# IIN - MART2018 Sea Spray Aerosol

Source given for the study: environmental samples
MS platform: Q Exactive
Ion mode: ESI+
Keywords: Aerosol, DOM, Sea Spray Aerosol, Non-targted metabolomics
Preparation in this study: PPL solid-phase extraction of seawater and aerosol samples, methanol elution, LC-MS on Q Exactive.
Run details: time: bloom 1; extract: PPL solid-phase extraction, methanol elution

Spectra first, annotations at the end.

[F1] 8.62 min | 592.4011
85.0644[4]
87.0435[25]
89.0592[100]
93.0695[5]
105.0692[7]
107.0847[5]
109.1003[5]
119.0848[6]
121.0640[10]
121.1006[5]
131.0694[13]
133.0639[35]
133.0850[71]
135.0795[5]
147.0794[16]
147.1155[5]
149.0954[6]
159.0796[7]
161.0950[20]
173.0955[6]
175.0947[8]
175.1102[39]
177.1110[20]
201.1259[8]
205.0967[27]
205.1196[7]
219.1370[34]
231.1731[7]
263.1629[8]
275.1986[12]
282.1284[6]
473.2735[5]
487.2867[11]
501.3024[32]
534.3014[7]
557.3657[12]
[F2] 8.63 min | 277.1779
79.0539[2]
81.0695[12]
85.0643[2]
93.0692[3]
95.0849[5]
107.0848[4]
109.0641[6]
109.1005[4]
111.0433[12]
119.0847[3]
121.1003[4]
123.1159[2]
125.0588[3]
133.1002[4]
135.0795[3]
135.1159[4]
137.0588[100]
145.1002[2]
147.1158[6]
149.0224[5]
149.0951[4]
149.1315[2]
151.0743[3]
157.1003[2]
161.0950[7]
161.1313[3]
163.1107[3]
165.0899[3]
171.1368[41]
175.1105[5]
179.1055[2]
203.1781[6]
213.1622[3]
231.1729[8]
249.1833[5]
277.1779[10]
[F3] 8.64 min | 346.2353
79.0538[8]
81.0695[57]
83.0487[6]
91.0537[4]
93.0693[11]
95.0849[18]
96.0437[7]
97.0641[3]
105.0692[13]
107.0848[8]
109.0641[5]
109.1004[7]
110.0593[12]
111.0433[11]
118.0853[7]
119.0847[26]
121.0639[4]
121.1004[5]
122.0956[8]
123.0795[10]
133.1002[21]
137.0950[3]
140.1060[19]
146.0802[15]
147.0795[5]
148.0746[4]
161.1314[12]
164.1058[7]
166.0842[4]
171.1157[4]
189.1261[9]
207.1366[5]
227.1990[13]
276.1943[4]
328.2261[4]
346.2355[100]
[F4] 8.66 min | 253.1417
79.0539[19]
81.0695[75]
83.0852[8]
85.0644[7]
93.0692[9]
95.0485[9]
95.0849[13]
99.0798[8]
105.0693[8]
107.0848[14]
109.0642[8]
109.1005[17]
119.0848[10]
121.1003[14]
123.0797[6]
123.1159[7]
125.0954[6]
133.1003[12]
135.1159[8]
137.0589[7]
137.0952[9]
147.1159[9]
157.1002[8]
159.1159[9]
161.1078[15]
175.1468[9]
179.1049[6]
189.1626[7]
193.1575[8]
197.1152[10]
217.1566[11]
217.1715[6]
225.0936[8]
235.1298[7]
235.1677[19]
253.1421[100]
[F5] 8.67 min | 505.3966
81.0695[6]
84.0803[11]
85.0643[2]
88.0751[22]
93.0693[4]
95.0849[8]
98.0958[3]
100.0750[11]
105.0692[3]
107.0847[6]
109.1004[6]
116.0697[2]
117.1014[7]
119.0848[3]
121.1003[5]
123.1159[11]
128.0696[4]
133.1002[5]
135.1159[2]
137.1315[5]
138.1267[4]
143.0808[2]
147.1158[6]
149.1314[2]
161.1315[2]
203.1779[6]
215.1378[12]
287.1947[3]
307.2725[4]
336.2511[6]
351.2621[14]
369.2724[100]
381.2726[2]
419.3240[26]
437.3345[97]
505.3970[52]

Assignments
F1 (592.4011): C30H58NO10+; most likely C30H54O10 as [M+NH4]+. No structure assigned. Confidence 0.96.
Fragment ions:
  85.0644: C5H9O+
  87.0435: C4H7O2+
  89.0592: C4H9O2+
  93.0695: C7H9+
  105.0692: C8H9+
  107.0847: C8H11+
  109.1003: C8H13+
  119.0848: C9H11+
  121.0640: C8H9O+
  121.1006: C9H13+
  131.0694: C6H11O3+
  133.0639: C9H9O+
  133.0850: C6H13O3+
  135.0795: C9H11O+
  147.0794: C10H11O+
  147.1155: C11H15+
  149.0954: C10H13O+
  159.0796: C11H11O+
  161.0950: C11H13O+
  173.0955: C12H13O+
  175.0947: C8H15O4+
  175.1102: C12H15O+
  177.1110: C8H17O4+
  201.1259: C14H17O+
  219.1370: C14H19O2+
  231.1731: C16H23O+
  263.1629: C16H23O3+
  275.1986: C18H27O2+
  557.3657: C30H53O9+ (H2O + NH3 lost)
F2 (277.1779): Composition C17H25O3+; not identified further. Confidence 1.00.
Fragment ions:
  81.0695: C6H9+ (C11H16O3 lost)
  95.0849: C7H11+ (C10H14O3 lost)
  107.0848: C8H11+ (C9H14O3 lost)
  109.0641: C7H9O+ (C10H16O2 lost)
  111.0433: C6H7O2+ (C11H18O lost)
  121.1003: C9H13+ (C8H12O3 lost)
  133.1002: C10H13+ (C7H12O3 lost)
  135.1159: C10H15+ (C7H10O3 lost)
  137.0588: C8H9O2+ (C9H16O lost)
  147.1158: C11H15+ (C6H10O3 lost)
  149.0224: C8H5O3+ (C9H20 lost)
  161.0950: C11H13O+ (C6H12O2 lost)
  171.1368: C10H19O2+ (C7H6O lost)
  175.1105: C12H15O+ (C5H10O2 lost)
  203.1781: C15H23+ (C2H2O3 lost)
  231.1729: C16H23O+ (CH2O2 lost)
  249.1833: C16H25O2+ (CO lost)
  277.1779: C17H25O3+ (precursor)
F3 (346.2353): Composition C21H32NO3+; not identified further.
Fragment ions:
  79.0538: C6H7+
  81.0695: C6H9+
  83.0487: C5H7O+
  91.0537: C7H7+
  93.0693: C7H9+
  95.0849: C7H11+
  96.0437: C5H6NO+
  97.0641: C6H9O+
  105.0692: C8H9+
  107.0848: C8H11+
  109.0641: C7H9O+
  109.1004: C8H13+
  110.0593: C6H8NO+
  111.0433: C6H7O2+
  118.0853: C5H12NO2+
  119.0847: C9H11+
  121.0639: C8H9O+
  121.1004: C9H13+
  122.0956: C8H12N+
  123.0795: C8H11O+
  133.1002: C10H13+
  137.0950: C9H13O+
  140.1060: C8H14NO+
  146.0802: C6H12NO3+
  147.0795: C10H11O+ (C11H21NO2 lost)
  148.0746: C9H10NO+ (C12H22O2 lost)
  161.1314: C12H17+ (C9H15NO3 lost)
  164.1058: C10H14NO+ (C11H18O2 lost)
  171.1157: C13H15+ (C8H17NO3 lost)
  189.1261: C13H17O+ (C8H15NO2 lost)
  207.1366: C13H19O2+ (C8H13NO lost)
  227.1990: C14H27O2+ (C7H5NO lost)
  276.1943: C17H26NO2+ (C4H6O lost)
  346.2355: C21H32NO3+ (precursor)
F4 (253.1417): Composition C14H21O4+; not identified further.
Fragment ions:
  79.0539: C6H7+ (C8H14O4 lost)
  81.0695: C6H9+ (C8H12O4 lost)
  83.0852: C6H11+ (C8H10O4 lost)
  85.0644: C5H9O+ (C9H12O3 lost)
  93.0692: C7H9+ (C7H12O4 lost)
  95.0485: C6H7O+ (C8H14O3 lost)
  95.0849: C7H11+ (C7H10O4 lost)
  99.0798: C6H11O+ (C8H10O3 lost)
  105.0693: C8H9+ (C6H12O4 lost)
  107.0848: C8H11+ (C6H10O4 lost)
  109.0642: C7H9O+ (C7H12O3 lost)
  109.1005: C8H13+ (C6H8O4 lost)
  119.0848: C9H11+ (C5H10O4 lost)
  121.1003: C9H13+ (C5H8O4 lost)
  123.0797: C8H11O+ (C6H10O3 lost)
  123.1159: C9H15+ (C5H6O4 lost)
  125.0954: C8H13O+ (C6H8O3 lost)
  133.1003: C10H13+ (C4H8O4 lost)
  135.1159: C10H15+ (C4H6O4 lost)
  137.0589: C8H9O2+ (C6H12O2 lost)
  137.0952: C9H13O+ (C5H8O3 lost)
  147.1159: C11H15+ (C3H6O4 lost)
  157.1002: C12H13+ (C2H8O4 lost)
  159.1159: C12H15+ (C2H6O4 lost)
  175.1468: C13H19+ (CH2O4 lost)
  179.1049: C11H15O2+ (C3H6O2 lost)
  197.1152: C11H17O3+ (C3H4O lost)
  253.1421: C14H21O4+ (precursor)
F5 (505.3966): Composition C30H53N2O4+; not identified further. Confidence 0.93.
Fragment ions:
  81.0695: C6H9+
  84.0803: C5H10N+
  88.0751: C4H10NO+
  95.0849: C7H11+
  100.0750: C5H10NO+
  107.0847: C8H11+
  109.1004: C8H13+
  117.1014: C5H13N2O+
  121.1003: C9H13+
  123.1159: C9H15+
  133.1002: C10H13+
  137.1315: C10H17+
  138.1267: C9H16N+
  147.1158: C11H15+
  203.1779: C15H23+
  215.1378: C10H19N2O3+
  307.2725: C19H35N2O+ (C11H18O3 lost)
  336.2511: C20H34NO3+ (C10H19NO lost)
  351.2621: C20H35N2O3+ (C10H18O lost)
  369.2724: C20H37N2O4+ (C10H16 lost)
  419.3240: C25H43N2O3+ (C5H10O lost)
  437.3345: C25H45N2O4+ (C5H8 lost)
  505.3970: C30H53N2O4+ (precursor)
